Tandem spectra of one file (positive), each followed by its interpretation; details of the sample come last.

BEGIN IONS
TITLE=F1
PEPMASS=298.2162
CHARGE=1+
120.0450 18
130.0647 57 C9H8N+ (C11H20O lost)
131.0726 10
144.0443 25 C9H6NO+ (C11H22 lost)
144.0805 11
145.0517 41
146.0595 14
158.0596 23 C10H8NO+ (C10H20 lost)
159.0678 215 C10H9NO+•
160.0722 25
168.0809 10
172.0756 467 C11H10NO+ (C9H18 lost)
173.0806 47
183.0680 11
184.0761 27 C12H10NO+ (C8H18 lost)
298.2166 999 C20H28NO+ precursor
END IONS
Likely formula C20H27NO ([M+H]+, ion C20H28NO+). It comes off at 15.6 min.
Possible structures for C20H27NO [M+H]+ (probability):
  2-[(Z)-undec-4-enyl]-1H-quinolin-4-one, CCCCCCC=CCCCc1cc(=O)c2ccccc2[nH]1 0.22
  other 0.78

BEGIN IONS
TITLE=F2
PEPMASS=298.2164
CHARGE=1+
92.0622 10
105.0335 9
116.0489 16
120.0453 12
130.0653 50 C9H8N+ (C11H20O lost)
144.0443 29 C9H6NO+ (C11H22 lost)
145.0523 30
158.0596 25 C10H8NO+ (C10H20 lost)
159.0679 209 C10H9NO+•
160.0726 26
172.0759 450 C11H10NO+ (C9H18 lost)
173.0811 45
183.0678 11
184.0772 14
198.0904 9
298.2168 999 C20H28NO+ precursor
END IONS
Likely formula C20H27NO ([M+H]+, ion C20H28NO+). Class: Quinolines and derivatives. It comes off at 15.6 min.
Possible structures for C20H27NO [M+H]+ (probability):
  2-[(Z)-undec-4-enyl]-1H-quinolin-4-one, CCCCCCC=CCCCc1cc(=O)c2ccccc2[nH]1 0.22
  other 0.78

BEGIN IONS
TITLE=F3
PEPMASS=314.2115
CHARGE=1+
69.0693 59
130.0656 189 C9H8N+ (C11H20O2 lost)
144.0435 77 C9H6NO+ (C11H22O lost)
145.0525 54 C9H7NO+•
146.0603 52 C9H8NO+ (C11H20O lost)
158.0604 187 C10H8NO+ (C10H20O lost)
159.0676 536 C10H9NO+•
160.0749 86 C10H10NO+ (C10H18O lost)
162.0557 93 C9H8NO2+ (C11H20 lost)
172.0758 432 C11H10NO+ (C9H18O lost)
175.0614 68
183.0679 72 C12H9NO+•
184.0751 79 C12H10NO+ (C8H18O lost)
186.0927 74
188.0706 74 C11H10NO2+ (C9H18 lost)
216.1022 54 C13H14NO2+ (C7H14 lost)
296.2029 93
314.2117 999 C20H28NO2+ precursor
END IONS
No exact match. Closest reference: a known compound, CCCCCC=CCc1c(C)c(O)c2ccccc2[n+]1[O-] ([M+H]+ 286.1802), shifted by +28.0313 (+C2H4). That gives C20H27NO2 ([M+H]+). The scaffold is a hypothesis. It comes off at 15.6 min.

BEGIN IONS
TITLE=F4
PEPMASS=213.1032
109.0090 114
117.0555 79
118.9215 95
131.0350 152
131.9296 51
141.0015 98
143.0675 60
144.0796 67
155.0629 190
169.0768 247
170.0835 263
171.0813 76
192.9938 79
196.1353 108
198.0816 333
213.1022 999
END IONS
Unknown. It comes off at 15.7 min.

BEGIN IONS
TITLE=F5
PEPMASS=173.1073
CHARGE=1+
68.0572 55
103.0546 61 C8H7+ (C3H6N2 lost)
116.0636 44
117.0555 121
131.0595 91 C8H7N2+ (C3H6 lost)
133.0770 53 C8H9N2+ (C3H4 lost)
144.0680 176 C9H8N2+•
173.1078 999 C11H13N2+ precursor
END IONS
Ion formula C11H13N2+; adduct and structure open. It comes off at 15.8 min.

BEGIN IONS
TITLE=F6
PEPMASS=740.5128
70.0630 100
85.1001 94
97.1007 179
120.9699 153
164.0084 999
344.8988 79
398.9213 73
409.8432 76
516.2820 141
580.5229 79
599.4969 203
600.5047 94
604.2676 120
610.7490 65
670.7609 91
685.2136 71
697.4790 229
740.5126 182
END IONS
Not annotated. It comes off at 15.9 min.

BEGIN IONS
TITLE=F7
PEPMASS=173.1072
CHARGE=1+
56.0580 120
65.0387 165 C5H5+ (C6H8N2 lost)
77.0381 85 C6H5+ (C5H8N2 lost)
102.0471 75 C8H6+•
104.9600 33
106.0656 97 C7H8N+ (C4H5N lost)
117.0573 148 C8H7N+•
129.0468 73
132.0032 148
146.0633 45
173.1075 999 C11H13N2+ precursor
END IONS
Ion formula C11H13N2+; adduct and structure open. It comes off at 16.1 min.

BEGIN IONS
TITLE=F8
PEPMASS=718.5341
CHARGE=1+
55.0525 25
57.0697 119 C4H9+
67.0534 31
69.0691 46 C5H9+
71.0854 34
83.0865 63 C6H11+
95.0866 34
97.1039 25
98.9866 29
109.1011 70 C8H13+
113.0994 21
124.0193 21
165.1676 21
282.2783 54 C18H36NO+
313.2706 21
577.5175 999 C37H69O4+ (C2H8NO4P lost)
578.5215 383
579.5231 72
END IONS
[M+H]+ of PE 34:1, C39H76NO8P (rule-based lipid annotation). It comes off at 16.1 min.

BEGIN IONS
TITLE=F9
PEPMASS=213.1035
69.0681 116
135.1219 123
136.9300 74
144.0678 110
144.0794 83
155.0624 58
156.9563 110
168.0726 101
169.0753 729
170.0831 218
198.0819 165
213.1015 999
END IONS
Not annotated. It comes off at 16.1 min.

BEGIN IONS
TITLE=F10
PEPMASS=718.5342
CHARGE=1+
55.0544 57 C4H7+
57.0694 217 C4H9+
67.0528 43
69.0709 71
81.0701 62 C6H9+
83.0847 74 C6H11+
85.1017 41 C6H13+
95.0849 119 C7H11+
97.1024 43
109.1027 56
137.1318 36
265.2531 31
282.2783 40 C18H36NO+
480.3116 34
577.5178 999 C37H69O4+ (C2H8NO4P lost)
578.5197 441
579.5217 122
580.5294 34
END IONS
Fragments are those of a phosphatidylethanolamine. Mass fits PE 34:1, C39H76NO8P, as [M+H]+. Sum composition; the individual chains are not resolved. It comes off at 16.3 min.

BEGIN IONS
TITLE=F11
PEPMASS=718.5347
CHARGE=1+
55.0534 118 C4H7+
57.0699 120 C4H9+
69.0698 175 C5H9+
81.0688 86
83.0856 38
95.0854 84 C7H11+
109.1030 47
111.1161 36
137.1299 46
153.1611 26
239.2354 57
240.2404 37
247.2382 27
265.2553 39
282.2802 60 C18H36NO+
577.5171 999 C37H69O4+ (C2H8NO4P lost)
578.5197 457
579.5228 110
END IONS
Level 3: PE 34:1 | C39H76NO8P | [M+H]+. It comes off at 16.3 min.

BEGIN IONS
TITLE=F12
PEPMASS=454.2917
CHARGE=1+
55.0541 163 C4H7+
57.0331 270 C3H5O+
57.0684 224
70.0368 99
73.0672 107
85.1018 139 C6H13+
97.1055 139
136.0632 67
184.9843 67 C3H6O7P+
202.9086 110
211.2437 99
265.8304 87
266.9456 75
282.2763 102
313.2722 999
314.2788 136
340.2233 64
431.3268 64
END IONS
[M+H]+ of LPE 16:0, C21H44NO7P (rule-based lipid annotation). It comes off at 16.3 min.

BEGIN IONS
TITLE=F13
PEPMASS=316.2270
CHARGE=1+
84.9586 59
89.0369 92
90.9773 51
116.0513 59
130.0657 231 C9H8N+ (C11H22O2 lost)
144.0451 187 C9H6NO+ (C11H24O lost)
144.0815 48 C10H10N+ (C10H20O2 lost)
158.0610 124 C10H8NO+ (C10H22O lost)
159.0678 454 C10H9NO+•
163.0583 63
171.9519 51
172.0758 193 C11H10NO+ (C9H20O lost)
184.0753 76
185.0845 71 C12H11NO+•
186.0918 471 C12H12NO+ (C8H18O lost)
198.0888 61
254.2556 55
316.2254 999 C20H30NO2+ precursor
END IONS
Ion formula C20H30NO2+; adduct and structure open. This ion alone may not settle the call. It comes off at 16.7 min.

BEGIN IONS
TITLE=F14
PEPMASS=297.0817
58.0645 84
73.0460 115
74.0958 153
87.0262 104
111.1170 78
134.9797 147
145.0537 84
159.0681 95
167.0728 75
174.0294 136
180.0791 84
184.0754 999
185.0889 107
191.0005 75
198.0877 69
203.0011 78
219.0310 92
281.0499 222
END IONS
Not annotated. It comes off at 16.7 min.

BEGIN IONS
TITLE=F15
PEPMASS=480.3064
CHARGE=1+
57.0326 131 C3H5O+
57.0694 99 C4H9+
67.0567 110
81.0681 170
82.9438 181
93.0702 128 C7H9+
95.0875 198
127.9935 120
167.1441 96 C11H19O+
216.0641 74 C5H15NO6P+
265.2475 89
307.2816 103
335.1150 110
339.1669 85
339.2900 999 C21H39O3+ (C2H8NO4P lost)
340.2872 269
460.3979 117
478.7803 89
END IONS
Level 3: LPE 18:1 | C23H46NO7P | [M+H]+. It comes off at 16.7 min.

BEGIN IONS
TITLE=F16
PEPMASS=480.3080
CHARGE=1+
55.0548 548 C4H7+
57.0336 124 C3H5O+
67.0559 144
69.0697 575 C5H9+
70.0618 194
71.0831 214
83.0850 132 C6H11+
84.0520 144
91.0538 117 C7H7+
97.0998 136
112.0501 152
222.9055 187
242.1242 117
309.2983 128
339.2894 999 C21H39O3+ (C2H8NO4P lost)
340.2942 408
341.2886 206
375.2309 148 C19H36O5P+ (C4H11NO2 lost)
END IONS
lysophosphatidylethanolamine; LPE 18:1; C23H46NO7P; [M+H]+. It comes off at 16.7 min.

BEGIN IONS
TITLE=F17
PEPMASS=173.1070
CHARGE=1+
68.0495 72 C4H6N+ (C7H7N lost)
74.0227 61
77.0384 101 C6H5+ (C5H8N2 lost)
90.9040 53
104.0496 38 C7H6N+ (C4H7N lost)
105.0420 34
105.0535 72
116.0471 58
118.0643 48 C8H8N+ (C3H5N lost)
128.0508 53
130.0643 76 C9H8N+ (C2H5N lost)
131.0612 50 C8H7N2+ (C3H6 lost)
144.0688 72 C9H8N2+•
157.0747 50
157.0906 31
173.1085 999 C11H13N2+ precursor
END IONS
Ion formula C11H13N2+; adduct and structure open. It comes off at 17.0 min.

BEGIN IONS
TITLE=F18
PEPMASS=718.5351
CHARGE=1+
55.0537 91 C4H7+
57.0700 78 C4H9+
69.0696 62 C5H9+
71.0848 54 C5H11+
81.0694 74 C6H9+
83.0854 79 C6H11+
93.0699 32
95.0857 125 C7H11+
107.0855 23
113.0982 23
135.1163 33
239.2400 50
265.2513 45
577.5174 999 C37H69O4+ (C2H8NO4P lost)
578.5201 302
579.5229 69
END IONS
Lipid: PE 34:1 (C39H76NO8P, [M+H]+). It comes off at 17.0 min.

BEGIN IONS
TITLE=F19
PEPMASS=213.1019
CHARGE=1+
69.0448 97 C3H5N2+ (C10H8O lost)
93.0594 138
102.9941 124
105.0464 107
115.0561 190
121.0152 97
133.0896 104 C9H11N+•
140.0504 83 C10H6N+ (C3H7NO lost)
141.0591 104
144.0785 152
144.0891 142
168.0711 48
169.0762 795 C11H9N2+ (C2H4O lost)
169.8307 66
170.0832 449 C11H10N2+•
198.0781 318 C12H10N2O+•
213.1027 999 C13H13N2O+ precursor
END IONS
Likely formula C13H12N2O ([M+H]+, ion C13H13N2O+). It comes off at 17.0 min.
Possible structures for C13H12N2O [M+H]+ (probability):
  Harmine, COc1ccc2c(c1)[nH]c1c(C)nccc12 0.39
  6-Methoxyharman, COc1ccc2[nH]c3c(C)nccc3c2c1 0.13
  other 0.48

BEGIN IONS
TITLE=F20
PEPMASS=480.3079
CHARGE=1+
45.0522 117
55.0545 175 C4H7+
56.0566 153
59.0466 120
62.0595 114 C2H8NO+
79.0530 96
80.9478 105
83.0842 132
90.9810 135
98.9819 141
139.1134 90
198.0543 102
308.2963 138
318.8575 141
339.2906 999 C21H39O3+ (C2H8NO4P lost)
340.2906 99
341.2989 81
349.1789 123 C16H30O6P+ (C7H17NO lost)
END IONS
lysophosphatidylethanolamine; LPE 18:1; C23H46NO7P; [M+H]+. Double-bond position and branching are not determined. It comes off at 17.0 min.

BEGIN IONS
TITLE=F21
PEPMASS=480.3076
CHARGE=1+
57.0702 254 C4H9+
62.0602 435 C2H8NO+
62.0737 93
69.0699 206 C5H9+
109.1008 93 C8H13+
110.1050 119
136.0056 141
138.1353 130
155.0108 172 C3H8O5P+
183.1729 90
194.1209 113
216.0609 107
237.1435 93
265.2582 147
289.0495 138
308.2936 116
339.2890 999 C21H39O3+ (C2H8NO4P lost)
340.2931 99
END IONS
[M+H]+ of LPE 18:1, C23H46NO7P (rule-based lipid annotation). It comes off at 17.0 min.

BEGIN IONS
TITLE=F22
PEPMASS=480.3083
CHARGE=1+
55.0545 113 C4H7+
57.0705 169 C4H9+
62.0594 424 C2H8NO+
90.9779 86
97.1001 94
98.9841 199 H4O4P+
109.1019 103 C8H13+
133.0865 81 C6H13O3+
142.0257 145 C2H9NO4P+
155.0117 110
173.0218 154 C3H10O6P+
216.0635 140 C5H15NO6P+
247.2413 97 C18H31+
265.2548 74
308.2959 212 C20H38NO+ (C3H9O6P lost)
339.2877 999
340.2953 182
419.2553 66 C21H40O6P+ (C2H7NO lost)
END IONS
Lipid: LPE 18:1 (C23H46NO7P, [M+H]+). It comes off at 17.1 min.

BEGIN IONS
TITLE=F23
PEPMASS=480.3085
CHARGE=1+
55.0545 104 C4H7+
62.0591 277 C2H8NO+
67.0554 40
69.0696 84 C5H9+
71.0491 56 C4H7O+
95.0855 72 C7H11+
109.1012 75 C8H13+
142.0263 51 C2H9NO4P+
155.0098 109 C3H8O5P+
167.1395 47
173.0197 72
216.0624 109 C5H15NO6P+
265.2522 75 C18H33O+
266.2562 52
308.2958 98 C20H38NO+ (C3H9O6P lost)
339.2902 999 C21H39O3+ (C2H8NO4P lost)
340.2939 196
419.2610 52
END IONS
LPE 18:1, C23H46NO7P, [M+H]+; lysophosphatidylethanolamine by its class-specific fragments. It comes off at 17.1 min.

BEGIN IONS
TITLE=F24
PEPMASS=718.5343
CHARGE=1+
55.0543 114 C4H7+
57.0698 89 C4H9+
67.0540 50 C5H7+
69.0701 124 C5H9+
71.0854 61 C5H11+
83.0855 97 C6H11+
95.0849 90 C7H11+
97.1016 66 C7H13+
109.1020 77 C8H13+
121.1032 42
149.1311 71
158.9638 56
239.2368 77 C16H31O+
282.2807 74
309.2953 42
577.5193 999 C37H69O4+ (C2H8NO4P lost)
578.5231 606
579.5279 105
END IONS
Fragments are those of a phosphatidylethanolamine. Mass fits PE 34:1, C39H76NO8P, as [M+H]+. It comes off at 17.2 min.

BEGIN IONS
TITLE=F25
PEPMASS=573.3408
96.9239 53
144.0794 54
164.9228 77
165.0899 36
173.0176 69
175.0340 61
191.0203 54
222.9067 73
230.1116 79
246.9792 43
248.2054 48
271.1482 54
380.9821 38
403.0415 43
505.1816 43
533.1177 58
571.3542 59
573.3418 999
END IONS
No confident match or formula. It comes off at 17.2 min.

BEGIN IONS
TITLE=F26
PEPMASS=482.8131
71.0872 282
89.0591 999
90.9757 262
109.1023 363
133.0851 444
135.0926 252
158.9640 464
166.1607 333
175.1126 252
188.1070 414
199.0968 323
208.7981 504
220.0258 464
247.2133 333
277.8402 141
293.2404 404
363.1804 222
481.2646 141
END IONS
Not annotated. It comes off at 17.3 min.

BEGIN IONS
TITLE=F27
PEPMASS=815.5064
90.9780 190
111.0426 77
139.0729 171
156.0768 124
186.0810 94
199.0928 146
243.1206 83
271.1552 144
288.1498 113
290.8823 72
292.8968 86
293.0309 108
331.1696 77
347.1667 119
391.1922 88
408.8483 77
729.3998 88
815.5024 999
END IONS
Not annotated. It comes off at 17.3 min.

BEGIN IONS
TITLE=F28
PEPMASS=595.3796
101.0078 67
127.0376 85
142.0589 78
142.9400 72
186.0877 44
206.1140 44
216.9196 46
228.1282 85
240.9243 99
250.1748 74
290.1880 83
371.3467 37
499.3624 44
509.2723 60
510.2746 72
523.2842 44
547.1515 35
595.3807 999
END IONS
Not annotated. It comes off at 17.4 min.

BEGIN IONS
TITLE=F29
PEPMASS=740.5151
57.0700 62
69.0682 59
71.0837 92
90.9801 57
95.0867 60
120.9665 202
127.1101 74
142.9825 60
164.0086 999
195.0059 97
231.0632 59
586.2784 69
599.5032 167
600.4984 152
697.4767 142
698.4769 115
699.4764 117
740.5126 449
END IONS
Unassigned. It comes off at 17.4 min.

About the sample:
Organism or sample type: Pseudomonas aeruginosa
Instrument: timsTOF Pro
Preparation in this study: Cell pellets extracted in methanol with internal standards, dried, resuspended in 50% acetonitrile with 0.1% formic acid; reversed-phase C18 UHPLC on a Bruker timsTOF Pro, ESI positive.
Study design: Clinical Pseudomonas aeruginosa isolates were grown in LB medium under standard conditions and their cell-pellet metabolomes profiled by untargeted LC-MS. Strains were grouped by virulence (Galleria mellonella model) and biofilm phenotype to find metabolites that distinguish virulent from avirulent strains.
Medium: LB medium
Method: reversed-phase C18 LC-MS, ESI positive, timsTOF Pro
Strain: isolate MHH16798
Time: grown to OD600 about 2
Material: bacterial cell pellet
Extract: methanol
Data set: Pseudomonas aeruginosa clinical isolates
